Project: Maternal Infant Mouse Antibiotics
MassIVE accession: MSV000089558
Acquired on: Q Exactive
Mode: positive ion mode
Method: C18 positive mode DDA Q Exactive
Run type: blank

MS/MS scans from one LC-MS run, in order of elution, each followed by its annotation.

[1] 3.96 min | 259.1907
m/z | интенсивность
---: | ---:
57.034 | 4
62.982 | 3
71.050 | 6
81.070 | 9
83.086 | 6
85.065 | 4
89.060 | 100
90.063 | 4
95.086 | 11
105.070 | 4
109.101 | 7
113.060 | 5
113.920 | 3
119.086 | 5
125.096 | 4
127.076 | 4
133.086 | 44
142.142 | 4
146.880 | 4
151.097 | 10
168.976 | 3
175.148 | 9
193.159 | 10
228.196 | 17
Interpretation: Likely formula C14H26O4 ([M+H]+, ion C14H27O4+). Confidence 0.93.
Annotated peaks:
193.159 C13H21O+ (loss of CH6O3)
175.148 C13H19+ (loss of CH8O4)
151.097 C6H15O4+
127.076 C7H11O2+
119.086 C9H11+
113.060 C6H9O2+
109.101 C8H13+
105.070 C8H9+
95.086 C7H11+
83.086 C6H11+
81.070 C6H9+
71.050 C4H7O+
57.034 C3H5O+

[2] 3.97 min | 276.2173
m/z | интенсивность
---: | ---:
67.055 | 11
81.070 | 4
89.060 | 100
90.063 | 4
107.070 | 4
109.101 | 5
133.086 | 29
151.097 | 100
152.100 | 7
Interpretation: Ion formula probably C14H30NO4+. Confidence 0.83.
Annotated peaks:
151.097 C6H15O4+
109.101 C8H13+
107.070 C4H11O3+
67.055 C5H7+

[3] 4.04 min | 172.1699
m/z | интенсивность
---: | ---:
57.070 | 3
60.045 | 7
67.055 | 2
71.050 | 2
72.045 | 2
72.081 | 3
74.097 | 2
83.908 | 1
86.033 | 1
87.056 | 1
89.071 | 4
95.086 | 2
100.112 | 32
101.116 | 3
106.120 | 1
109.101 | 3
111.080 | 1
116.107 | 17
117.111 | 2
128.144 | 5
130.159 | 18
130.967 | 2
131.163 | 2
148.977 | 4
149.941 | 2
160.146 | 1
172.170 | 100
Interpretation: Likely formula C10H21NO ([M+H]+, ion C10H22NO+). Confidence 0.92.
Annotated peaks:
172.170 precursor
130.159 C8H20N+ (loss of C2H2O)
128.144 C8H18N+ (loss of C2H4O)
116.107 C6H14NO+ (loss of C4H8)
109.101 C8H13+ (loss of C2H9NO)
100.112 C6H14N+ (loss of C4H8O)
95.086 C7H11+ (loss of C3H11NO)
74.097 C4H12N+ (loss of C6H10O)
72.081 C4H10N+
72.045 C3H6NO+
71.050 C4H7O+
67.055 C5H7+
60.045 C2H6NO+
57.070 C4H9+
Possible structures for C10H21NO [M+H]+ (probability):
N,N-Dibutylacetamide, CCCCN(CCCC)C(C)=O 0.18
other 0.82

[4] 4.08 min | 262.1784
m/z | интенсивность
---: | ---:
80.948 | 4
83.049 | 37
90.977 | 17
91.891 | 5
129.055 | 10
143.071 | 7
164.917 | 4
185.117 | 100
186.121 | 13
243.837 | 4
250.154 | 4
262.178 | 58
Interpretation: Ion formula C14H25NNaO2+; adduct and structure open. This ion alone may not settle the call. Confidence 0.97.
Annotated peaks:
262.178 precursor
83.049 C5H7O+

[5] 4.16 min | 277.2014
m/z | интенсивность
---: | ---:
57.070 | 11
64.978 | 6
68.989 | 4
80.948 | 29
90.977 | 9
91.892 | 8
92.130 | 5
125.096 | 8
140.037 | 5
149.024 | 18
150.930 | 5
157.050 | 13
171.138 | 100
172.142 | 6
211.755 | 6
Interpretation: Likely formula C14H28O5 ([M+H]+, ion C14H29O5+). Confidence 0.98.
Annotated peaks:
171.138 C10H19O2+
125.096 C8H13O+
57.070 C4H9+
Possible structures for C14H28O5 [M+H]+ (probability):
2-[2-(2-hydroxyethoxy)ethoxy]ethyl octanoate, CCCCCCCC(=O)OCCOCCOCCO 0.17
2-[2-(2-hydroxyethoxy)ethoxy]ethyl 2-ethylhexanoate, CCCCC(CC)C(=O)OCCOCCOCCO 0.11
2-[2-(2-hydroxyethoxy)ethoxy]ethyl 2-propylpentanoate, CCCC(CCC)C(=O)OCCOCCOCCO 0.07
other 0.65

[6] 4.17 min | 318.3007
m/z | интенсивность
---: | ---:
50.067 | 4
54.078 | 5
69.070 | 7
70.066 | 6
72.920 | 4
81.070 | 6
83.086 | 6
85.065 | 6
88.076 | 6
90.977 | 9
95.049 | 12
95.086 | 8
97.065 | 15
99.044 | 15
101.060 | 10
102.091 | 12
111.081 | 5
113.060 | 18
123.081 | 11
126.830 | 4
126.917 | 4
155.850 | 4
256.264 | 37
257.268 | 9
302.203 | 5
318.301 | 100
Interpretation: Ion formula C18H40NO3+; adduct and structure open. Confidence 0.94.
Annotated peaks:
318.301 precursor
256.264 C16H34NO+ (loss of C2H6O2)
123.081 C8H11O+
113.060 C6H9O2+
111.081 C7H11O+
102.091 C5H12NO+
101.060 C5H9O2+
99.044 C5H7O2+
97.065 C6H9O+
95.086 C7H11+
95.049 C6H7O+
88.076 C4H10NO+
85.065 C5H9O+
83.086 C6H11+
81.070 C6H9+
70.066 C4H8N+
69.070 C5H9+

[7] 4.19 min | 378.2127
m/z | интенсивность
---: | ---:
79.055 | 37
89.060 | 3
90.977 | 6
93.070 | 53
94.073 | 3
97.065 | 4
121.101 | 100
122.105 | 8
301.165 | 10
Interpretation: Likely formula C17H28O8 ([M+NH4]+, ion C17H32NO8+). Likely class: Carboxylic acids and derivatives. Confidence 0.96.
Annotated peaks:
301.165 C15H25O6+ (loss of C2H7NO2)
121.101 C9H13+
93.070 C7H9+
79.055 C6H7+
Possible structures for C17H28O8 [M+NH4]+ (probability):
4,6,8-triacetyloxynonan-2-yl acetate, CC(=O)OC(C)CC(CC(CC(C)OC(C)=O)OC(C)=O)OC(C)=O 0.21
[5-acetyloxy-3,3-bis(2-acetyloxyethyl)pentyl] acetate, CC(=O)OCCC(CCOC(C)=O)(CCOC(C)=O)CCOC(C)=O 0.14
[(2R,3R,4R,5S)-3,4,5-triacetyloxynonan-2-yl] acetate, CCCCC(OC(C)=O)C(OC(C)=O)C(OC(C)=O)C(C)OC(C)=O 0.06
other 0.59

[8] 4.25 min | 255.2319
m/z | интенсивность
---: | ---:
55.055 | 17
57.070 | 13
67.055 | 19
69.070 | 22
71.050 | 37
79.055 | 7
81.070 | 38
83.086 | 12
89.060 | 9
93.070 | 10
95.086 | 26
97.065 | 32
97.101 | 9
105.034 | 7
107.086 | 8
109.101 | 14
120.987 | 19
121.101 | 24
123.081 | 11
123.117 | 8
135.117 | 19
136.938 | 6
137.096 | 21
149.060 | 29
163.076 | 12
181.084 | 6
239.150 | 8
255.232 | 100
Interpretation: Ion formula C16H31O2+; adduct and structure open. Confidence 1.00.
Annotated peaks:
255.232 precursor
137.096 C9H13O+
135.117 C10H15+
123.117 C9H15+
123.081 C8H11O+
121.101 C9H13+
109.101 C8H13+
107.086 C8H11+
97.101 C7H13+
97.065 C6H9O+
95.086 C7H11+
93.070 C7H9+
83.086 C6H11+
81.070 C6H9+
79.055 C6H7+
71.050 C4H7O+
69.070 C5H9+
67.055 C5H7+
57.070 C4H9+
55.055 C4H7+

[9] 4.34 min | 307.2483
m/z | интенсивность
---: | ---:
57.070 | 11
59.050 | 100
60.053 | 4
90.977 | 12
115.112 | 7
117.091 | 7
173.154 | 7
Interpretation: Likely formula C16H34O5 ([M+H]+, ion C16H35O5+). Likely class: Organooxygen compounds. Confidence 0.98.
Annotated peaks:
173.154 C10H21O2+
117.091 C6H13O2+
115.112 C7H15O+
59.050 C3H7O+
57.070 C4H9+
Possible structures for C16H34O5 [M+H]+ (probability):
CCCCOCC(C)OCC(C)OCC(C)OCC(C)O 0.30
3-[3-[3-(3-butoxypropoxy)propoxy]propoxy]propan-1-ol, CCCCOCCCOCCCOCCCOCCCO 0.24
2-[2-[2-(2-butoxypropoxy)propoxy]propoxy]propan-1-ol, CCCCOC(C)COC(C)COC(C)COC(C)CO 0.05
other 0.41

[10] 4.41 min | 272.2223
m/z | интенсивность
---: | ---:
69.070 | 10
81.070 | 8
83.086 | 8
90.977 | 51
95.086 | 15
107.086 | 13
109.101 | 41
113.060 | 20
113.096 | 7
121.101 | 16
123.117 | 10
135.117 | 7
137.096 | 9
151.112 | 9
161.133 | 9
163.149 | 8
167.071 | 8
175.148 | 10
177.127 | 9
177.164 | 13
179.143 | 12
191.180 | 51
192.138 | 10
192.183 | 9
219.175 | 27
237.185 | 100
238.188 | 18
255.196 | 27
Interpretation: Likely formula C15H26O3 ([M+NH4]+, ion C15H30NO3+). Confidence 0.97.
Annotated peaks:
255.196 C15H27O3+ (loss of NH3)
237.185 C15H25O2+ (loss of H2O + NH3)
219.175 C15H23O+ (loss of 2 H2O + NH3)
192.138 C12H18NO+ (loss of C3H12O2)
191.180 C14H23+ (loss of CH7NO3)
179.143 C12H19O+ (loss of C3H11NO2)
177.164 C13H21+ (loss of C2H9NO3)
177.127 C12H17O+ (loss of C3H13NO2)
175.148 C13H19+ (loss of C2H11NO3)
163.149 C12H19+
161.133 C12H17+
137.096 C9H13O+
135.117 C10H15+
123.117 C9H15+
121.101 C9H13+
113.096 C7H13O+
113.060 C6H9O2+
109.101 C8H13+
107.086 C8H11+
95.086 C7H11+
83.086 C6H11+
81.070 C6H9+
69.070 C5H9+

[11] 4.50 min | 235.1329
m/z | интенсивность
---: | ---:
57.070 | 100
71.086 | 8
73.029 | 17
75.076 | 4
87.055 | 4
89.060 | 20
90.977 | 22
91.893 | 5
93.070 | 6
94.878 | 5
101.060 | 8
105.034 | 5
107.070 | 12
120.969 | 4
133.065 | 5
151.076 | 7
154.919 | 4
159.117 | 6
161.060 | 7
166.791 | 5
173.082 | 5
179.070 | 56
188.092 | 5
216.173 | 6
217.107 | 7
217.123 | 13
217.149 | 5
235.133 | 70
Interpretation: Likely formula C14H18O3 ([M+H]+, ion C14H19O3+). Confidence 0.92.
Annotated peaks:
235.133 precursor
217.123 C14H17O2+ (loss of H2O)
179.070 C10H11O3+ (loss of C4H8)
161.060 C10H9O2+ (loss of C4H10O)
159.117 C12H15+ (loss of C2H4O3)
151.076 C9H11O2+ (loss of C5H8O)
133.065 C9H9O+
107.070 C4H11O3+
105.034 C7H5O+
101.060 C5H9O2+
93.070 C7H9+
73.029 C3H5O2+
71.086 C5H11+
57.070 C4H9+

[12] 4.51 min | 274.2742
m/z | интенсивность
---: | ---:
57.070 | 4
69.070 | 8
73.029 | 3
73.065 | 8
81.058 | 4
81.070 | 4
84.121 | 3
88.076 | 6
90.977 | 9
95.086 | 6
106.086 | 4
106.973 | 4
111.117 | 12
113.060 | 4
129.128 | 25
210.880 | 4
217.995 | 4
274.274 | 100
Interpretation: Ion formula C16H36NO2+; adduct and structure open. Confidence 0.99.
Annotated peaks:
274.274 precursor
129.128 C8H17O+
111.117 C8H15+
95.086 C7H11+
81.070 C6H9+
73.065 C4H9O+
73.029 C3H5O2+
69.070 C5H9+
57.070 C4H9+
